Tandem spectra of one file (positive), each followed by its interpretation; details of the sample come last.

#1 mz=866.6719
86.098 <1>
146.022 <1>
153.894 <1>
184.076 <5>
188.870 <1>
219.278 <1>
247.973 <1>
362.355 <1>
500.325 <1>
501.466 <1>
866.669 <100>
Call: Not annotated. RT = 7.5 min

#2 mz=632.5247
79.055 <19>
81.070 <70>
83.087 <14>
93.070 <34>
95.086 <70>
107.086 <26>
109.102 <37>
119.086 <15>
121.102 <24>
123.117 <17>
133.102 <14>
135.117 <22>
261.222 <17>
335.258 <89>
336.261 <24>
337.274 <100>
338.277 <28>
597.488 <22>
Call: [M+NH4]+ of DG 18:2_18:3, C39H66O5 (rule-based lipid annotation). RT = 7.2 min.
Fragment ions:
- 79.055: C6H7+
- 81.070: C6H9+
- 93.070: C7H9+
- 95.086: C7H11+
- 107.086: C8H11+
- 109.102: C8H13+
- 119.086: C9H11+
- 121.102: C9H13+
- 123.117: C9H15+
- 133.102: C10H13+
- 135.117: C10H15+
- 261.222: C18H29O+
- 335.258: C21H35O3+
- 337.274: C21H37O3+
- 597.488: C39H65O4+ (H2O + NH3 lost)

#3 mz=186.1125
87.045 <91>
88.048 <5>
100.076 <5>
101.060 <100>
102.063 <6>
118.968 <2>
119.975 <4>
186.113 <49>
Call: Composition C9H16NO3+; not identified further. Confidence 0.99. RT = 7.2 min.
Fragment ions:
- 87.045: C4H7O2+ (C5H9NO lost)
- 100.076: C5H10NO+ (C4H6O2 lost)
- 101.060: C5H9O2+ (C4H7NO lost)
- 186.113: C9H16NO3+ (precursor)

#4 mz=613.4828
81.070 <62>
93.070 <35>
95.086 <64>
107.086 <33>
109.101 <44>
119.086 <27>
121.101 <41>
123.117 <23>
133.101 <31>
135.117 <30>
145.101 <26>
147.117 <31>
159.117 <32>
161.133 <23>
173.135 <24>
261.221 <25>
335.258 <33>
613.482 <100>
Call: Ion C39H65O5+, likely [M+H]+ of C39H64O5; structure open. Confidence 0.96. RT = 6.3 min.
Fragment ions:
- 81.070: C6H9+
- 93.070: C7H9+
- 95.086: C7H11+
- 107.086: C8H11+
- 109.101: C8H13+
- 119.086: C9H11+
- 121.101: C9H13+
- 123.117: C9H15+
- 133.101: C10H13+
- 135.117: C10H15+
- 145.101: C11H13+
- 147.117: C11H15+
- 159.117: C12H15+
- 161.133: C12H17+
- 261.221: C18H29O+
- 335.258: C21H35O3+
- 613.482: C39H65O5+ (precursor)

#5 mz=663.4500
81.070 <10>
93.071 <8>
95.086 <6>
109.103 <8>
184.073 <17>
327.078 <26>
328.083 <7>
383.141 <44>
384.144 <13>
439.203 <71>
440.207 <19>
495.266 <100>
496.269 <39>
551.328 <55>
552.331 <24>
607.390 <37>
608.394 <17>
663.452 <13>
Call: [M+H]+ of C42H63O4P. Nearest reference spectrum Tris(2,4-di-tert-butylphenyl)phosphate, CC(C)(C)c1ccc(OP(=O)(Oc2ccc(C(C)(C)C)cc2C(C)(C)C)Oc2ccc(C(C)(C)C)cc2C(C)(C)C)c(C(C)(C)C)c1; the fit is partial, so an isomer is as likely. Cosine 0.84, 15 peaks. RT = 6.1 min.
Fragment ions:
- 327.078: C18H16O4P+
- 383.141: C22H24O4P+
- 439.203: C26H32O4P+
- 495.266: C30H40O4P+
- 551.328: C34H48O4P+
- 607.390: C38H56O4P+ (C4H8 lost)
- 663.452: C42H64O4P+ (precursor)

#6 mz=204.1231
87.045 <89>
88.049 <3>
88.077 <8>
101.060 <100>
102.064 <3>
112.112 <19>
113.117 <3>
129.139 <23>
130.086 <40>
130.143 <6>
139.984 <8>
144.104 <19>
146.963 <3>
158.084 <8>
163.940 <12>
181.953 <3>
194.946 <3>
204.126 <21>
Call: Composition C9H18NO4+; not identified further. Confidence 0.99. RT = 8.7 min.
Fragment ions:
- 87.045: C4H7O2+
- 101.060: C5H9O2+
- 112.112: C7H14N+ (C2H4O4 lost)
- 130.086: C6H12NO2+ (C3H6O2 lost)

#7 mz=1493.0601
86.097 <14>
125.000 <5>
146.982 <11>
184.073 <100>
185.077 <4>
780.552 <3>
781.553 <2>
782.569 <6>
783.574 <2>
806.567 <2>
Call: No confident match or formula. RT = 7.1 min

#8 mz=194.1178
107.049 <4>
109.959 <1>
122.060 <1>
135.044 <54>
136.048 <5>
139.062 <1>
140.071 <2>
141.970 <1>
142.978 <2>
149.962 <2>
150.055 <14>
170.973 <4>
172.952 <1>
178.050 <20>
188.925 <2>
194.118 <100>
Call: Composition C11H16NO2+; not identified further. Confidence 0.98. RT = 8.7 min.
Fragment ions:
- 107.049: C7H7O+ (C4H9NO lost)
- 135.044: C8H7O2+ (C3H9N lost)
- 150.055: C8H8NO2+ (C3H8 lost)
- 194.118: C11H16NO2+ (precursor)

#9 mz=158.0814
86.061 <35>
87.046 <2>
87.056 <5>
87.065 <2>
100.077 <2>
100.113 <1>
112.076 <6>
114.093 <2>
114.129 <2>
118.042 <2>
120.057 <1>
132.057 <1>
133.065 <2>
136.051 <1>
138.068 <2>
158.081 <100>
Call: Composition C7H12NO3+; not identified further. May be an in-source fragment. Confidence 0.93. RT = 6.1 min.
Fragment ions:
- 86.061: C4H8NO+ (C3H4O2 lost)
- 112.076: C6H10NO+ (CH2O2 lost)
- 158.081: C7H12NO3+ (precursor)

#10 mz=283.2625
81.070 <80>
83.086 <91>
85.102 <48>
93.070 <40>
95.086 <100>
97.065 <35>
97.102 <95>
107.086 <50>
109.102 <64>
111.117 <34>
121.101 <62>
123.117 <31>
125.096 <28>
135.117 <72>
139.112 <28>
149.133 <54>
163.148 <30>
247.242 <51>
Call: Level 3: C18H34O2 | [M+H]+ | FA 18:1 or isomer. RT = 5.5 min.
Fragment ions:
- 81.070: C6H9+
- 83.086: C6H11+
- 85.102: C6H13+
- 93.070: C7H9+
- 95.086: C7H11+
- 97.065: C6H9O+
- 97.102: C7H13+
- 107.086: C8H11+
- 109.102: C8H13+
- 111.117: C8H15+
- 121.101: C9H13+
- 123.117: C9H15+
- 125.096: C8H13O+
- 135.117: C10H15+
- 139.112: C9H15O+
- 149.133: C11H17+
- 247.242: C18H31+ (2 H2O lost)

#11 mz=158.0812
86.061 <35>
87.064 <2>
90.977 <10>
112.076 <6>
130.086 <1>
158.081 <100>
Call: Composition C7H12NO3+; not identified further. Confidence 1.00. RT = 7.8 min.
Fragment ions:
- 86.061: C4H8NO+ (C3H4O2 lost)
- 112.076: C6H10NO+ (CH2O2 lost)
- 158.081: C7H12NO3+ (precursor)

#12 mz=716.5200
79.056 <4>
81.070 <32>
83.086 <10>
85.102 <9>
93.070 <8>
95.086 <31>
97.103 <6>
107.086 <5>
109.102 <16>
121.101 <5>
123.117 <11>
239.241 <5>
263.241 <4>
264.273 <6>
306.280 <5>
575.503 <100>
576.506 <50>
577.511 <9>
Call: Fragments are those of a phosphatidylethanolamine. Mass fits PE 34:2, C39H74NO8P, as [M+H]+. RT = 6.7 min.
Fragment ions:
- 81.070: C6H9+
- 83.086: C6H11+
- 85.102: C6H13+
- 93.070: C7H9+
- 95.086: C7H11+
- 107.086: C8H11+
- 109.102: C8H13+
- 121.101: C9H13+
- 123.117: C9H15+
- 306.280: C20H36NO+
- 575.503: C37H67O4+

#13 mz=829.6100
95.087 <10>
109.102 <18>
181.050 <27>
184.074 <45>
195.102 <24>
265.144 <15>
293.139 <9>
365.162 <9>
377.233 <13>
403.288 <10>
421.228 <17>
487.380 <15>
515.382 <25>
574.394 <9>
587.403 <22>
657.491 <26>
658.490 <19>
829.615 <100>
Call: Not annotated. RT = 7.7 min

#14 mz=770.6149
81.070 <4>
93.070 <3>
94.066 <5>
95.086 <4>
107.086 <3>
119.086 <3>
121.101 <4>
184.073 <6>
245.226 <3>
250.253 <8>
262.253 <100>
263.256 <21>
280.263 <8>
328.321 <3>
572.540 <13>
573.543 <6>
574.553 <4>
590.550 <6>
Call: Ion C44H84NO9+, likely [M+H]+ of C44H83NO9; structure open. Confidence 0.98. RT = 7.4 min.
Fragment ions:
- 81.070: C6H9+
- 94.066: C6H8N+
- 95.086: C7H11+
- 121.101: C9H13+
- 250.253: C17H32N+
- 262.253: C18H32N+
- 280.263: C18H34NO+
- 572.540: C38H70NO2+
- 590.550: C38H72NO3+

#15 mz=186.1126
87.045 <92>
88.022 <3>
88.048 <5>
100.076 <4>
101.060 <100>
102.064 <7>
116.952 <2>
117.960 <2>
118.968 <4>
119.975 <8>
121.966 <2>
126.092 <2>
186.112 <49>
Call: Composition C9H16NO3+; not identified further. Confidence 0.99. RT = 6.2 min.
Fragment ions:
- 87.045: C4H7O2+ (C5H9NO lost)
- 100.076: C5H10NO+ (C4H6O2 lost)
- 101.060: C5H9O2+ (C4H7NO lost)
- 186.112: C9H16NO3+ (precursor)

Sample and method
Species: Zea mays
Mass spectrometer: Q-Exactive
Sample metadata: health: infected; method: Q-Exactive LC-MS/MS
Title: 3D-Maize I
